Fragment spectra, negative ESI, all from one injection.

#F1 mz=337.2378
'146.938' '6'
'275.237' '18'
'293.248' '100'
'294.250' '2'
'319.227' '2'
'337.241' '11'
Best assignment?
C20H33O4-; most likely C20H34O4 as [M-H]-. No structure assigned. tR 353 s. CE 30.
Peak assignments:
275.237: C19H31O- loss of CH2O3
293.248: C19H33O2- loss of CO2
337.241: C20H33O4- (precursor)

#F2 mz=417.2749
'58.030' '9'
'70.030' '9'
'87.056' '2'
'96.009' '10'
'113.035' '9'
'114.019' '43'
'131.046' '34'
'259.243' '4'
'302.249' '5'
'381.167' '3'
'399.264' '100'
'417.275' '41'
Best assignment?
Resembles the [M-H]- spectrum of Asn-UDCA (CC(CCC(=O)NC(CC(N)=O)C(=O)O)C1CCC2C3C(O)CC4CC(O)CCC4(C)C3CCC12C, m/z 505.3283); the precursor differs by -C4H8O2. That gives C24H38N2O4 ([M-H]-). The scaffold is a hypothesis. tR 348 s. CE 30.
Peak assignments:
70.030: C3H4NO-
87.056: C3H7N2O-
96.009: C4H2NO2-
113.035: C4H5N2O2-
114.019: C4H4NO3-
131.046: C4H7N2O3-
302.249: C20H32NO-
399.264: C24H35N2O3- loss of H2O
417.275: C24H37N2O4- (precursor)

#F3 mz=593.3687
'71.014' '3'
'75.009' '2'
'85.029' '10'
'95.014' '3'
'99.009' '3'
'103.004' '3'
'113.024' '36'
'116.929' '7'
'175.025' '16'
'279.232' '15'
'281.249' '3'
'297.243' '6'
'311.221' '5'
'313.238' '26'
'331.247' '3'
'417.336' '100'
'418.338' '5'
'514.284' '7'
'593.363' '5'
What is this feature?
C33H53O9-; most likely C33H54O9 as [M-H]-. No structure assigned. tR 352 s. CE 30.
Peak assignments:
85.029: C4H5O2-
113.024: C5H5O3-
175.025: C6H7O6-
279.232: C18H31O2-
297.243: C18H33O3-
311.221: C18H31O4-
313.238: C18H33O4-
417.336: C27H45O3-
593.363: C33H53O9- (precursor)

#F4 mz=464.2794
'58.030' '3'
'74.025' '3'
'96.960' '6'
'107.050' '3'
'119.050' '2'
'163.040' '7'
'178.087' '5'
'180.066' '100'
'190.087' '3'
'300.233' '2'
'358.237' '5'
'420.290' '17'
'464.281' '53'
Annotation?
The ion is best explained as C29H38NO4-. tR 350 s. CE 30.
Peak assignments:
163.040: C9H7O3-
178.087: C10H12NO2-
180.066: C9H10NO3-
358.237: C22H32NO3-
420.290: C28H38NO2- loss of CO2
464.281: C29H38NO4- (precursor)

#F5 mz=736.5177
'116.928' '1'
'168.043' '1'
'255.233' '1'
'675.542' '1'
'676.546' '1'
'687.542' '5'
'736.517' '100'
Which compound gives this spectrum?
No confident match or formula. tR 350 s. CE 30.

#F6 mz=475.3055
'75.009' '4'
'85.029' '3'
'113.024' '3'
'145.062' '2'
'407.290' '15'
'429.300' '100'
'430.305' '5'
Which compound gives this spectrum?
Composition C28H43O6-; not identified further. tR 345 s. CE 30.
Peak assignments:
429.300: C27H41O4- loss of CH2O2

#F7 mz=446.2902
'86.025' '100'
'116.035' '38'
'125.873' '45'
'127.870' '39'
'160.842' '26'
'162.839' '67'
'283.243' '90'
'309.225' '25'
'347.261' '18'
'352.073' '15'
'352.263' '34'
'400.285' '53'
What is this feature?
Composition C26H40NO5-; not identified further. tR 354 s. CE 30.
Peak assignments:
86.025: C3H4NO2-
116.035: C4H6NO3-
283.243: C21H31-
347.261: C25H33N-•
352.263: C24H34NO- loss of C2H6O4
400.285: C25H38NO3- loss of CH2O2

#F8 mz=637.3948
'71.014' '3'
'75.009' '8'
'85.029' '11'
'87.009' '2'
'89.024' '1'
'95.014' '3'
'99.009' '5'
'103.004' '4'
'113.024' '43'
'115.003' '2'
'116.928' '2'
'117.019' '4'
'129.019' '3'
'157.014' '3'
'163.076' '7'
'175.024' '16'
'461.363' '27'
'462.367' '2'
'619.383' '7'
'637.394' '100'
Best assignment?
Composition C35H57O10-; not identified further. tR 343 s. CE 30.
Peak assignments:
71.014: C3H3O2-
75.009: C2H3O3-
85.029: C4H5O2-
87.009: C3H3O3-
95.014: C5H3O2-
99.009: C4H3O3-
103.004: C3H3O4-
113.024: C5H5O3-
117.019: C4H5O4-
129.019: C5H5O4-
157.014: C6H5O5-
163.076: C10H11O2-
175.024: C6H7O6-
461.363: C29H49O4-
619.383: C35H55O9- loss of H2O
637.394: C35H57O10- (precursor)

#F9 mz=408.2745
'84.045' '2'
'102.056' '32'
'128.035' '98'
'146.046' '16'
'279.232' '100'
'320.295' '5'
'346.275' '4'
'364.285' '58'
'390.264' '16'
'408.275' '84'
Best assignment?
Composition C23H38NO5-; not identified further. Class: Carboxylic acids and derivatives. tR 353 s. CE 30.
Peak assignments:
102.056: C4H8NO2-
128.035: C5H6NO3-
146.046: C5H8NO4-
279.232: C18H31O2-
320.295: C21H38NO- loss of C2O4
346.275: C22H36NO2- loss of CH2O3
364.285: C22H38NO3- loss of CO2
390.264: C23H36NO4- loss of H2O
408.275: C23H38NO5- (precursor)

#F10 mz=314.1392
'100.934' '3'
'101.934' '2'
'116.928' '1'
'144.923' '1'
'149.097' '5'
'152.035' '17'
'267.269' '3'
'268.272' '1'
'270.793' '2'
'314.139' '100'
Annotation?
C18H20NO4-; most likely C18H21NO4 as [M-H]-. No structure assigned. tR 355 s. CE 30.
Ranked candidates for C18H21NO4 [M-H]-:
Cc1cc([N+](=O)[O-])cc(Cc2cc(C(C)(C)C)ccc2O)c1O (in silico) (0.12)
not listed (0.88)
Peak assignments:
149.097: C10H13O-
152.035: C7H6NO3-
314.139: C18H20NO4- (precursor)

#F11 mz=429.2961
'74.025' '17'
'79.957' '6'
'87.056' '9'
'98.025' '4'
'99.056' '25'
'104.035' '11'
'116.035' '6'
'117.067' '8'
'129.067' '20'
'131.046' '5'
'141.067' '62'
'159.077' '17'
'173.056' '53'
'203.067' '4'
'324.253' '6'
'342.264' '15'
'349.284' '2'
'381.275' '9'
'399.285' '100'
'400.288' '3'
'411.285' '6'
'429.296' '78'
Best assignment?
C22H41N2O6-; most likely C22H42N2O6 as [M-H]-. No structure assigned. Class: Carboxylic acids and derivatives. tR 342 s. CE 30.
Ranked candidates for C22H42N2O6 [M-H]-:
N-3-hydroxy-13-methyl-hexadecanoyl glycyl-serine, CC(C)CCCCCCCCCCCC(O)CC(=O)NCC(=O)NC(CO)C(=O)O (0.24)
CCCCCCCCCCCCCCC(O)CC(=O)NCC(=O)NC(CO)C(=O)O (in silico) (0.08)
not listed (0.68)
Peak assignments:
74.025: C2H4NO2-
87.056: C3H7N2O-
99.056: C4H7N2O-
104.035: C3H6NO3-
116.035: C4H6NO3-
117.067: C4H9N2O2-
129.067: C5H9N2O2-
131.046: C4H7N2O3-
141.067: C6H9N2O2-
159.077: C6H11N2O3-
173.056: C6H9N2O4-
203.067: C7H11N2O5-
324.253: C19H34NO3-
342.264: C19H36NO4- loss of C3H5NO2
381.275: C21H37N2O4- loss of CH4O2
399.285: C21H39N2O5- loss of CH2O
411.285: C22H39N2O5- loss of H2O
429.296: C22H41N2O6- (precursor)

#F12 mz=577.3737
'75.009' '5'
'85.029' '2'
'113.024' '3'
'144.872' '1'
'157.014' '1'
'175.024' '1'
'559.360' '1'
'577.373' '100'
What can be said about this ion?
C33H53O8-; most likely C33H54O8 as [M-H]-. No structure assigned. Class: Steroids and steroid derivatives. tR 355 s. CE 30.
Ranked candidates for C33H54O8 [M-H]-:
CC(C)CC(=O)CC(C)C1CCC2C3CCC4CC(OC5OC(C(=O)O)C(O)C(O)C5O)CCC4(C)C3CCC12C (0.05)
CC(CCCC(C)(C)O)C1CCC2C3CC=C4CC(OC5OC(C(=O)O)C(O)C(O)C5O)CCC4(C)C3CCC12C (in silico) (0.05)
not listed (0.90)
Peak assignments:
75.009: C2H3O3-
85.029: C4H5O2-
113.024: C5H5O3-
157.014: C6H5O5-
175.024: C6H7O6-
577.373: C33H53O8- (precursor)

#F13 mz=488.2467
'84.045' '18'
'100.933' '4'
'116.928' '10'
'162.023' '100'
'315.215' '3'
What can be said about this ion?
C27H38NO5S-; most likely C27H39NO5S as [M-H]-. No structure assigned. tR 343 s. CE 30.
Ranked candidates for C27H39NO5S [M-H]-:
CCC=CCC=CCC=CCC=CCC=CCC=CC(CC(=O)O)SCC(NC(C)=O)C(=O)O (in silico) (0.15)
CCC=CCC=CCC=CCC=CCC=CC=CC(CCC(=O)O)SCC(NC(C)=O)C(=O)O (in silico) (0.03)
not listed (0.82)
Peak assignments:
84.045: C4H6NO-
162.023: C5H8NO3S-

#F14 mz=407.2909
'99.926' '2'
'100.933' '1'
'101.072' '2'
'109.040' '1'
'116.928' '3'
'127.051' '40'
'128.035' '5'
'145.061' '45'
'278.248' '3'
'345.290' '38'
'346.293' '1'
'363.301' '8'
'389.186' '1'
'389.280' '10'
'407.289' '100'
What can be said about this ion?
Composition C23H39N2O4-; not identified further. tR 345 s. CE 30.
Peak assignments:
101.072: C4H9N2O-
127.051: C5H7N2O2-
128.035: C5H6NO3-
145.061: C5H9N2O3-
278.248: C18H32NO-
345.290: C22H37N2O- loss of CH2O3
363.301: C22H39N2O2- loss of CO2
389.280: C23H37N2O3- loss of H2O
407.289: C23H39N2O4- (precursor)

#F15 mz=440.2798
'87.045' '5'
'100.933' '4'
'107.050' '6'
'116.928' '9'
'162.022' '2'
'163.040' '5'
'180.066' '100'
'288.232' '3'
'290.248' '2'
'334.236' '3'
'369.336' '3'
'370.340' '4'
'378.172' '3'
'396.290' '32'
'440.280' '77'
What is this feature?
Composition C27H38NO4-; not identified further. tR 350 s. CE 30.
Peak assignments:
87.045: C4H7O2-
107.050: C7H7O-
163.040: C9H7O3-
180.066: C9H10NO3-
396.290: C26H38NO2- loss of CO2
440.280: C27H38NO4- (precursor)

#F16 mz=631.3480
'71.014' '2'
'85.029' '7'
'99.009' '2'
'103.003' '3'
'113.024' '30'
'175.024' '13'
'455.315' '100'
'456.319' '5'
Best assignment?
C35H51O10-; most likely C35H52O10 as [M-H]-. No structure assigned. tR 342 s. CE 30.
Peak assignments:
85.029: C4H5O2-
113.024: C5H5O3-
175.024: C6H7O6-
455.315: C29H43O4-

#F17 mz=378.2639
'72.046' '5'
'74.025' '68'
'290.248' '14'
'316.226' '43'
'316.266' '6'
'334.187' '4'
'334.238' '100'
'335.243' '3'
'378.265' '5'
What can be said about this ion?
C22H36NO4-; most likely C22H37NO4 as [M-H]-. No structure assigned. Class: Carboxylic acids and derivatives. tR 349 s. CE 30.
Peak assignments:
72.046: C3H6NO-
74.025: C2H4NO2-
290.248: C19H32NO- loss of C3H4O3
334.238: C20H32NO3- loss of C2H4O
378.265: C22H36NO4- (precursor)

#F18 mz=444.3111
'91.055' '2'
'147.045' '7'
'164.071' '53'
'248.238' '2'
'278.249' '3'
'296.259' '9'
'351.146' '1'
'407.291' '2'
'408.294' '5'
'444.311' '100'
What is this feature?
C27H42NO4-; most likely C27H43NO4 as [M-H]-. No structure assigned. Class: Carboxylic acids and derivatives. tR 347 s. CE 30.
Peak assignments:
147.045: C9H7O2-
164.071: C9H10NO2-
248.238: C17H30N-
278.249: C18H32NO-
296.259: C18H34NO2-
444.311: C27H42NO4- (precursor)

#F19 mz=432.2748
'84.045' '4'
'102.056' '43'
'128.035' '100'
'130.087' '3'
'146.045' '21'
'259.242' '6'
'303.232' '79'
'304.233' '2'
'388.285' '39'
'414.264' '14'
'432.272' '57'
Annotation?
Composition C25H38NO5-; not identified further. tR 353 s. CE 30.
Peak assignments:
102.056: C4H8NO2-
128.035: C5H6NO3-
146.045: C5H8NO4-
259.242: C19H31-
303.232: C20H31O2-
388.285: C24H38NO3- loss of CO2
414.264: C25H36NO4- loss of H2O
432.272: C25H38NO5- (precursor)

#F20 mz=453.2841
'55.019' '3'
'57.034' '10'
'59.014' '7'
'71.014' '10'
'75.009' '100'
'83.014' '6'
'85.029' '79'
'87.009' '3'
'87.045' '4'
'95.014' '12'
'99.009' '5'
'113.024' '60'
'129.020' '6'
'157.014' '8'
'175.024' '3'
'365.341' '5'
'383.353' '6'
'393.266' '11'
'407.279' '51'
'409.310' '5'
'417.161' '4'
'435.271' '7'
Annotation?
Composition C25H41O7-; not identified further. tR 352 s. CE 30.
Peak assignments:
57.034: C3H5O-
59.014: C2H3O2-
71.014: C3H3O2-
75.009: C2H3O3-
83.014: C4H3O2-
85.029: C4H5O2-
87.045: C4H7O2-
95.014: C5H3O2-
99.009: C4H3O3-
113.024: C5H5O3-
129.020: C5H5O4-
157.014: C6H5O5-
407.279: C24H39O5- loss of CH2O2

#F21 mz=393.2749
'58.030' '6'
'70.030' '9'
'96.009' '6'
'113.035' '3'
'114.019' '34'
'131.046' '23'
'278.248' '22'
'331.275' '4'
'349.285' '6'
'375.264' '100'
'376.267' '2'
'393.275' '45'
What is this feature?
Composition C22H37N2O4-; not identified further. Class: Carboxylic acids and derivatives. tR 347 s. CE 30.
Peak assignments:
58.030: C2H4NO-
70.030: C3H4NO-
96.009: C4H2NO2-
114.019: C4H4NO3-
131.046: C4H7N2O3-
278.248: C18H32NO-
331.275: C21H35N2O- loss of CH2O3
349.285: C21H37N2O2- loss of CO2
375.264: C22H35N2O3- loss of H2O
393.275: C22H37N2O4- (precursor)

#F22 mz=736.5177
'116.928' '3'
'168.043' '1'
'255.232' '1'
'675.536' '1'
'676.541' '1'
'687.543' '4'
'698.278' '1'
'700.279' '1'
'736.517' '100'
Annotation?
No confident match or formula. tR 345 s. CE 30.

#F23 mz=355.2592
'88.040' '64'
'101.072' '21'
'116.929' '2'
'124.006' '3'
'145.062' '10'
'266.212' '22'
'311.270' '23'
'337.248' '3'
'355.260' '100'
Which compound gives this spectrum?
Composition C19H35N2O4-; not identified further. Class: Carboxylic acids and derivatives. tR 343 s. CE 30.
Peak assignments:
88.040: C3H6NO2-
101.072: C4H9N2O-
145.062: C5H9N2O3-
266.212: C16H28NO2- loss of C3H7NO2
311.270: C18H35N2O2- loss of CO2
355.260: C19H35N2O4- (precursor)

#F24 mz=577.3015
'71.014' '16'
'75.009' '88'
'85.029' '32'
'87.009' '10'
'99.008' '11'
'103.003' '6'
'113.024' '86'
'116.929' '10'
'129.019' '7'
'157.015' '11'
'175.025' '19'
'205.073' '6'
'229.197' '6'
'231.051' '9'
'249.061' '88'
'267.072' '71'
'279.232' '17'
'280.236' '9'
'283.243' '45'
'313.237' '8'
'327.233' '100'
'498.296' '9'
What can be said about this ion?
Composition C31H45O10-; not identified further. tR 342 s. CE 30.
Peak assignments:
71.014: C3H3O2-
75.009: C2H3O3-
85.029: C4H5O2-
87.009: C3H3O3-
99.008: C4H3O3-
103.003: C3H3O4-
113.024: C5H5O3-
129.019: C5H5O4-
157.015: C6H5O5-
175.025: C6H7O6-
229.197: C17H25-
231.051: C9H11O7-
249.061: C9H13O8-
267.072: C9H15O9-
279.232: C18H31O2-
283.243: C21H31-
313.237: C18H33O4-
327.233: C22H31O2-

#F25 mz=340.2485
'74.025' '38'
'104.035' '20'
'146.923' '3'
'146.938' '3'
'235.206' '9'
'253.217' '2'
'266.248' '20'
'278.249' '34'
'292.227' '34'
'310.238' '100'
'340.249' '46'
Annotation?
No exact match. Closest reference: FA 18:1 amide of serine ([M-H]- 368.2806), shifted by -28.0313 (-C2H4). So [M-H]- of C19H35NO4. Most simply C2H4 fewer (chain two carbons shorter), position undetermined. tR 349 s. CE 30.
Peak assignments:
74.025: C2H4NO2-
104.035: C3H6NO3-
235.206: C16H27O-
253.217: C16H29O2- loss of C3H5NO2
266.248: C17H32NO- loss of C2H2O3
278.249: C18H32NO- loss of CH2O3
292.227: C18H30NO2- loss of CH4O2
310.238: C18H32NO3- loss of CH2O
340.249: C19H34NO4- (precursor)

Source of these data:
Organism: Mus musculus
MS platform: Thermo Orbitrap Exploris 120
Dose: 0 mg/kg
Treatment: saline control (gavage)
Time: 8 weeks
Strain: C57BL/6J
Material: ileal contents
Extract: 80% methanol-water
Study: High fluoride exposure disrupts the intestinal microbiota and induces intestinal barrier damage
